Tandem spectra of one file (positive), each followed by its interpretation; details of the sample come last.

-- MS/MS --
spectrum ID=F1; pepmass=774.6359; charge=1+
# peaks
• (60.0774;162)
• (113.0577;171)
• (182.1695;42)
• (184.0734;999) (C5H15NO4P+)
• (258.8185;42)
• (326.8917;59)
• (434.1288;50)
• (640.8986;48)
• (774.6317;366) (C44H89NO7P+ precursor)
ether phosphatidylcholine; PC O-36:1; C44H88NO7P; [M+H]+. It comes off at 6.5 min.

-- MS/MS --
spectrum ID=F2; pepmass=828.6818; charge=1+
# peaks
• (184.0739;999) (C5H15NO4P+)
• (298.9507;43)
• (560.8323;66)
• (571.2390;67)
• (571.3168;116)
• (622.0349;86)
• (624.6240;156)
• (665.6061;54)
• (748.3561;46)
• (828.6888;63) (C48H95NO7P+ precursor)
[M+H]+ of PC O-40:2, C48H94NO7P (rule-based lipid annotation). Sum composition; the individual chains are not resolved. It comes off at 7.4 min.

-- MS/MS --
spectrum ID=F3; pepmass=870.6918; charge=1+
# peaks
• (184.0723;999) (C5H15NO4P+)
• (430.8926;56)
• (461.8445;47)
• (462.0869;57)
• (537.9881;53)
• (801.1407;44)
• (817.6232;44)
• (870.6985;171) (C50H97NO8P+ precursor)
Level 3: PC 42:2 | C50H96NO8P | [M+H]+. It comes off at 7.6 min.

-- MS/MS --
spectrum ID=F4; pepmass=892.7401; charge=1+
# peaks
• (95.0832;304)
• (261.2148;716)
• (265.1439;164) (C15H21O4+)
• (317.2396;121)
• (367.2650;201)
• (471.4125;151)
• (595.4737;563) (C39H63O4+)
• (596.4660;142) (C38H62NO4+)
• (597.4874;999) (C39H65O4+)
• (601.5370;122) (C36H73O6+)
Level 3: TG 54:8 | C57H94O6 | [M+NH4]+. Sum composition; the individual chains are not resolved. It comes off at 8.9 min.

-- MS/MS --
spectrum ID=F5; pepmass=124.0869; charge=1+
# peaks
• (40.0185;509) (C2H2N+ (C4H8N2 lost))
• (42.0335;999) (C2H4N+ (C4H6N2 lost))
• (43.0283;47)
• (43.0358;46)
• (53.9008;82)
• (74.0668;53)
• (81.0462;158)
Likely formula C6H9N3 ([M+H]+, ion C6H10N3+). (p = 0.96). It comes off at 9.0 min.
Candidates for C6H9N3 [M+H]+, with the chance of each: Ampyzine, CN(C)c1cnccn1 33% | other 67%

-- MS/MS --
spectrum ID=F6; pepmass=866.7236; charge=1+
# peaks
• (238.8514;93)
• (319.0390;133)
• (421.4728;135)
• (502.4309;119)
• (519.3907;154) (C31H53NO5+•)
• (548.4642;370) (C34H62NO4+)
• (569.4725;421)
• (570.0754;103)
• (599.5025;999) (C39H67O4+)
• (616.6212;118)
Ion formula C55H96NO6+; adduct and structure open. (p = 0.97). It comes off at 9.1 min.

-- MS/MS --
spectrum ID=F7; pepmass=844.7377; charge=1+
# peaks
• (83.0855;101) (C6H11+)
• (137.1265;65)
• (149.1349;52)
• (189.1629;44) (C14H21+)
• (241.1958;82) (C18H25+)
• (331.2561;56)
• (547.4688;999)
• (548.4686;161) (C34H62NO4+)
• (599.5074;439)
• (844.7344;97) (C53H98NO6+ precursor)
Level 3: TG 50:4 | C53H94O6 | [M+NH4]+. Sum composition; the individual chains are not resolved. It comes off at 9.6 min.

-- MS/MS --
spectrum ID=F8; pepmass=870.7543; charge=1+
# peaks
• (67.0544;97) (C5H7+)
• (163.1458;80)
• (263.2335;231)
• (337.2778;97)
• (571.4566;125) (C36H61NO4+•)
• (573.4888;999) (C37H65O4+)
• (574.4880;92)
• (599.5038;695) (C39H67O4+)
• (600.4873;180)
• (853.7247;182) (C55H97O6+ (NH3 lost))
Level 3: TG 52:5 | C55H96O6 | [M+NH4]+. It comes off at 9.6 min.

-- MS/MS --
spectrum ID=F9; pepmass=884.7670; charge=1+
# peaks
• (111.1160;118) (C8H15+)
• (121.1004;150) (C9H13+)
• (243.2222;117)
• (338.2725;181)
• (587.5076;999)
• (589.4152;128)
• (599.5044;428) (C39H67O4+)
• (600.5238;110)
• (601.5120;148)
• (867.7363;99)
Level 3: TG 53:5 | C56H98O6 | [M+NH4]+. It comes off at 9.9 min.

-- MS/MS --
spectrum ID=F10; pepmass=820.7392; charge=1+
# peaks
• (60.0543;117)
• (81.0671;84)
• (89.0554;135)
• (95.0858;105) (C7H11+)
• (521.4453;93)
• (523.4754;999)
• (524.4728;127)
• (547.4691;603) (C35H63O4+)
• (548.4778;124) (C35H64O4+•)
• (575.5074;937)
Level 3: TG 48:2 | C51H94O6 | [M+NH4]+. It comes off at 10.0 min.

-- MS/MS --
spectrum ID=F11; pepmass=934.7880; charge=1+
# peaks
• (43.0547;245) (C3H7+)
• (85.0985;261)
• (95.0860;420) (C7H11+)
• (161.1321;211) (C12H17+)
• (215.1826;217)
• (293.2199;205)
• (589.5193;999) (C38H69O4+)
• (637.5089;220) (C41H67NO4+•)
• (647.5083;495) (C39H69NO6+•)
• (917.7443;280)
Ion formula C60H104NO6+; adduct and structure open. (p = 0.92). It comes off at 10.0 min.

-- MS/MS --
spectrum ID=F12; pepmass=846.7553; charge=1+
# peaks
• (81.0684;231)
• (95.0858;153) (C7H11+)
• (263.2373;243) (C18H31O+)
• (339.3011;161)
• (547.4743;859) (C35H63O4+)
• (549.4875;873) (C35H65O4+)
• (573.4893;567) (C37H65O4+)
• (575.5065;615)
• (601.5253;999)
• (829.7060;168)
Ion formula C53H100NO6+; adduct and structure open. (p = 1.00). It comes off at 10.0 min.

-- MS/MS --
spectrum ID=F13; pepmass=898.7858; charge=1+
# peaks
• (263.2382;83)
• (337.2762;61)
• (599.5031;732) (C39H67O4+)
• (600.5052;48)
• (601.5187;999) (C39H69O4+)
• (602.5260;71)
• (881.7512;118)
• (898.7774;52) (C57H104NO6+ precursor)
Lipid: TG 54:5 (C57H100O6, [M+NH4]+). Only the total of carbons and double bonds is known. It comes off at 10.1 min.

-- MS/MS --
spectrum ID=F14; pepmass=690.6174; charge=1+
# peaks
• (89.0608;105)
• (111.1097;60)
• (147.1174;97) (C11H15+)
• (149.1313;68)
• (161.1338;110)
• (189.1595;128)
• (243.2098;115) (C18H27+)
• (259.2448;63)
• (369.3495;999) (C27H45+)
• (370.3536;83)
CE 20:4, C47H76O2, [M+NH4]+; cholesteryl ester by its class-specific fragments. It comes off at 10.1 min.

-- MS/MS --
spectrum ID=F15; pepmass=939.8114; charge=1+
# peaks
• (59.0610;999) (C2H7N2+)
• (60.0544;128)
• (81.8911;65)
• (147.1145;126)
• (160.1096;102)
• (498.0474;62)
• (599.5402;45) (C40H71O3+)
• (639.5068;110) (C40H67N2O4+)
• (666.8509;76)
• (873.5078;49)
Ion formula C59H107N2O6+; adduct and structure open. Another ion of the same compound would help confirm this. (p = 0.95). It comes off at 10.1 min.

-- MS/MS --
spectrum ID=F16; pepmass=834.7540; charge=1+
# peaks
• (57.0710;55)
• (95.0842;112)
• (110.0004;120)
• (191.1802;56) (C14H23+)
• (225.2201;93) (C15H29O+)
• (537.4896;939) (C34H65O4+)
• (548.4677;64) (C34H62NO4+)
• (561.4878;803) (C36H65O4+)
• (575.4995;999)
• (576.5116;68)
[M+NH4]+ of TG 49:2, C52H96O6 (rule-based lipid annotation). It comes off at 10.2 min.

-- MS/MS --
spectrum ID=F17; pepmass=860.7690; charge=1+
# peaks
• (67.0494;84)
• (69.0693;84) (C5H9+)
• (217.1920;131)
• (561.4899;549) (C36H65O4+)
• (563.4995;999)
• (573.4703;109)
• (575.5048;199) (C37H67O4+)
• (587.5129;118)
• (601.5180;402) (C39H69O4+)
• (602.5120;109) (C38H68NO4+)
Level 3: TG 51:3 | C54H98O6 | [M+NH4]+. It comes off at 10.2 min.

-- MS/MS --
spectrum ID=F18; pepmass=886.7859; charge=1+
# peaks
• (93.0657;77)
• (121.1038;63)
• (246.2262;60)
• (253.2559;61)
• (587.4982;210)
• (589.5200;999) (C38H69O4+)
• (590.5150;85) (C37H68NO4+)
• (599.5026;499) (C39H67O4+)
• (601.5168;103) (C39H69O4+)
• (869.7591;127) (C56H101O6+ (NH3 lost))
Level 3: TG 53:4 | C56H100O6 | [M+NH4]+. It comes off at 10.3 min.

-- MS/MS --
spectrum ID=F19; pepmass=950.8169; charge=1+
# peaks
• (151.1451;435)
• (161.1360;293)
• (313.2529;326) (C22H33O+)
• (385.2763;287) (C28H35N+•)
• (479.4027;278)
• (601.5244;927)
• (603.5328;888) (C39H71O4+)
• (651.5223;999) (C42H69NO4+•)
• (653.5595;292)
• (934.7786;274)
Ion formula C61H108NO6+; adduct and structure open. (p = 1.00). It comes off at 10.3 min.

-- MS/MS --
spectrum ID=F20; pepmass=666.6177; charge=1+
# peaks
• (121.0985;63)
• (135.1146;46)
• (147.1151;107)
• (161.1316;182) (C12H17+)
• (189.1623;57)
• (229.1966;56)
• (233.2284;50)
• (243.2084;55)
• (369.3512;999) (C27H45+)
cholesteryl ester; CE 18:2; C45H76O2; [M+NH4]+. It comes off at 10.4 min.

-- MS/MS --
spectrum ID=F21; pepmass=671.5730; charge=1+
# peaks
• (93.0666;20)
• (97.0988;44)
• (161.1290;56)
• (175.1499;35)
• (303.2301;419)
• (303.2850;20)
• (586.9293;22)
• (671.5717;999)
[M+Na]+ of CE 18:2, C45H76O2. Another ion of the same compound would help confirm this. (p = 0.93). It comes off at 10.4 min.

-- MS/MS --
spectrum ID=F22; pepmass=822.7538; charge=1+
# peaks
• (69.0700;140) (C5H9+)
• (95.0845;89) (C7H11+)
• (265.2535;134) (C18H33O+)
• (523.4680;999)
• (549.4887;626) (C35H65O4+)
• (551.5083;274)
• (563.4931;165) (C35H65NO4+•)
• (577.5190;273) (C37H69O4+)
• (605.5494;283) (C39H73O4+)
• (822.7518;86) (C51H100NO6+ precursor)
Lipid: TG 48:1 (C51H96O6, [M+NH4]+). It comes off at 10.4 min.

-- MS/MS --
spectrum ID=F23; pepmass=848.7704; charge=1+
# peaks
• (81.0725;52)
• (245.2235;43)
• (549.4864;290) (C35H65O4+)
• (551.5030;360) (C35H67O4+)
• (552.5148;69)
• (575.5010;999) (C37H67O4+)
• (576.5030;86)
• (577.5099;70)
• (603.5389;81)
triacylglycerol; TG 50:2; C53H98O6; [M+NH4]+. It comes off at 10.4 min.

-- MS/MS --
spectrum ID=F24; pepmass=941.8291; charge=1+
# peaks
• (59.0610;999) (C2H7N2+)
• (98.1081;66)
• (181.9288;58)
• (201.0992;41)
• (337.2672;108)
• (454.1092;74)
• (574.3495;43)
• (657.0836;104)
Ion formula C59H109N2O6+; adduct and structure open. Another ion of the same compound would help confirm this. (p = 0.91). It comes off at 10.5 min.

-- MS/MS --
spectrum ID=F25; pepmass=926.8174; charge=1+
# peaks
• (45.0472;126)
• (86.0657;149)
• (199.1470;158) (C15H19+)
• (580.5443;160) (C40H70NO+)
• (599.5068;589)
• (601.5040;204) (C38H67NO4+•)
• (627.5281;543)
• (629.5495;999) (C41H73O4+)
• (909.8052;214)
• (926.8216;151) (C59H108NO6+ precursor)
Ion formula C59H108NO6+; adduct and structure open. (p = 1.00). It comes off at 10.5 min.

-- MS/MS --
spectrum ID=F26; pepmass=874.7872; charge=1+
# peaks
• (81.0722;91)
• (135.1189;245)
• (261.2051;84) (C14H29O4+)
• (342.3054;82)
• (573.4833;392)
• (575.5066;626)
• (577.5189;412) (C37H69O4+)
• (579.5424;231)
• (601.5176;999) (C39H69O4+)
• (603.5256;118)
Level 3: TG 52:3 | C55H100O6 | [M+NH4]+. It comes off at 10.5 min.

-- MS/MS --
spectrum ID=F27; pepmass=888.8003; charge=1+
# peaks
• (109.1020;244) (C8H13+)
• (263.2304;108)
• (561.4805;124)
• (587.4852;154)
• (589.5156;963) (C38H69O4+)
• (590.5302;105)
• (591.5356;999) (C38H71O4+)
• (592.5368;134)
• (601.5156;877) (C39H69O4+)
• (603.5256;158)
triacylglycerol; TG 53:3; C56H102O6; [M+NH4]+. Sum composition; the individual chains are not resolved. It comes off at 10.7 min.

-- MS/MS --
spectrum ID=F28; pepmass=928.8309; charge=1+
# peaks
• (263.2315;117)
• (367.3142;85)
• (601.5162;549) (C39H69O4+)
• (602.5096;129)
• (603.5249;222)
• (627.5278;213)
• (629.5458;999)
• (631.5668;728) (C41H75O4+)
• (911.7902;97)
• (928.8364;144) (C59H110NO6+ precursor)
Lipid: TG 56:4 (C59H106O6, [M+NH4]+). It comes off at 10.9 min.

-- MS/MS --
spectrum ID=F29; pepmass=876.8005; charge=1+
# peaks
• (69.0684;61)
• (175.1510;138)
• (263.2315;169)
• (340.2978;64)
• (575.4985;734)
• (577.5162;109) (C37H69O4+)
• (578.4517;66)
• (579.5273;864)
• (603.5323;999) (C39H71O4+)
• (604.5193;122)
[M+NH4]+ of TG 52:2, C55H102O6 (rule-based lipid annotation). It comes off at 10.9 min.

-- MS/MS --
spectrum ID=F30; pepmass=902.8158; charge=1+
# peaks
• (57.0675;233)
• (121.1021;122)
• (261.2042;147)
• (263.2379;135) (C18H31O+)
• (579.5261;147)
• (601.5129;999)
• (602.5356;122) (C35H72NO6+)
• (603.5347;861) (C39H71O4+)
• (605.5556;246)
• (607.5511;138)
Lipid: TG 54:3 (C57H104O6, [M+NH4]+). It comes off at 11.0 min.

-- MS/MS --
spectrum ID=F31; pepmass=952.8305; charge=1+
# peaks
• (97.0971;249)
• (147.1141;161)
• (189.1312;151)
• (201.1675;160)
• (211.1392;319)
• (239.1750;179)
• (532.4830;156) (C35H64O3+•)
• (607.5651;999) (C39H75O4+)
• (651.5321;509) (C43H71O4+)
• (748.5826;372)
Lipid: TG 58:6 (C61H106O6, [M+NH4]+). It comes off at 11.0 min.

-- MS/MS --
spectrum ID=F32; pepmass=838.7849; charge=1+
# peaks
• (57.0729;82)
• (81.0713;139)
• (95.0819;98)
• (551.5009;117) (C35H67O4+)
• (552.5124;76)
• (565.5173;999) (C36H69O4+)
• (567.7762;97)
• (570.6807;82)
• (579.5137;121)
• (772.9041;94)
Level 3: TG 49:0 | C52H100O6 | [M+NH4]+. It comes off at 11.0 min.

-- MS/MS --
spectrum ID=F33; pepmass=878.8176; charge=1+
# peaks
• (81.0696;41) (C6H9+)
• (97.1007;57) (C7H13+)
• (135.1124;43)
• (577.5179;999) (C37H69O4+)
• (578.5276;59)
• (579.5327;646) (C37H71O4+)
• (580.5399;56)
• (605.5513;745) (C39H73O4+)
• (878.8171;71) (C55H108NO6+ precursor)
Level 3: TG 52:1 | C55H104O6 | [M+NH4]+. It comes off at 11.2 min.

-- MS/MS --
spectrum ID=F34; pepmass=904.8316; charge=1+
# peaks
• (265.2539;57)
• (577.5173;117) (C37H69O4+)
• (603.5314;568) (C39H71O4+)
• (604.5362;84)
• (605.5477;999) (C39H73O4+)
• (606.5582;83)
• (631.5602;108)
Level 3: TG 54:2 | C57H106O6 | [M+NH4]+. It comes off at 11.2 min.

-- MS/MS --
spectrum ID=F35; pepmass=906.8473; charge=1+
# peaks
• (313.2856;51)
• (577.5253;84)
• (579.5485;72)
• (605.5500;999) (C39H73O4+)
• (606.5488;95)
• (607.5549;248)
• (634.5874;74)
• (748.0219;57)
• (769.4379;51)
• (906.8381;134) (C57H112NO6+ precursor)
Ion formula C57H112NO6+; adduct and structure open. (p = 0.99). It comes off at 11.5 min.

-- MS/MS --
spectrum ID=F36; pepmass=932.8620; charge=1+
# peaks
• (577.4930;174)
• (603.5334;529) (C39H71O4+)
• (605.5559;335)
• (607.5549;130)
• (631.5667;874) (C41H75O4+)
• (633.5777;999)
• (634.5703;434)
• (659.5850;184) (C42H77NO4+•)
• (660.5959;216)
• (932.8549;194) (C59H114NO6+ precursor)
Lipid: TG 56:2 (C59H110O6, [M+NH4]+). It comes off at 11.6 min.

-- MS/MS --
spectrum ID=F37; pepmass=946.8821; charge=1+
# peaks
• (198.0680;223) (C13H10O2+•)
• (411.6611;353)
• (568.7913;149)
• (575.4992;733)
• (618.2726;155)
• (645.5814;180) (C42H77O4+)
• (647.5982;343) (C42H79O4+)
• (649.6137;999) (C42H81O4+)
• (673.6106;603) (C44H81O4+)
• (889.2589;116)
Level 3: TG 57:2 | C60H112O6 | [M+NH4]+. It comes off at 11.7 min.

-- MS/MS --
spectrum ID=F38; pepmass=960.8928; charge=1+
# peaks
• (57.0706;329) (C4H9+)
• (263.2306;148)
• (575.5034;992) (C37H67O4+)
• (603.5363;999) (C39H71O4+)
• (659.5866;478) (C42H77NO4+•)
• (663.5629;245)
• (663.6276;587) (C43H83O4+)
• (687.6402;676)
• (941.9460;177)
• (960.8853;151) (C61H118NO6+ precursor)
Ion formula C61H118NO6+; adduct and structure open. (p = 0.98). It comes off at 11.9 min.

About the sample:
Species: Mus musculus
Preparation in this study: Plasma lipidomics by CSH column LC-QTOF (Agilent 6530B), positive mode, MS/MS of pooled samples.
Run details: method: CSH lipidomics, positive mode, MS/MS, Agilent 6530B QTOF; material: plasma; strain: NOD; health: diabetic
Study: Metabolomics Workbench ST000075 - GNPS - Combined Metabolomics and Lipidomics of Type 1 Diabetes (QTOF)
Accession: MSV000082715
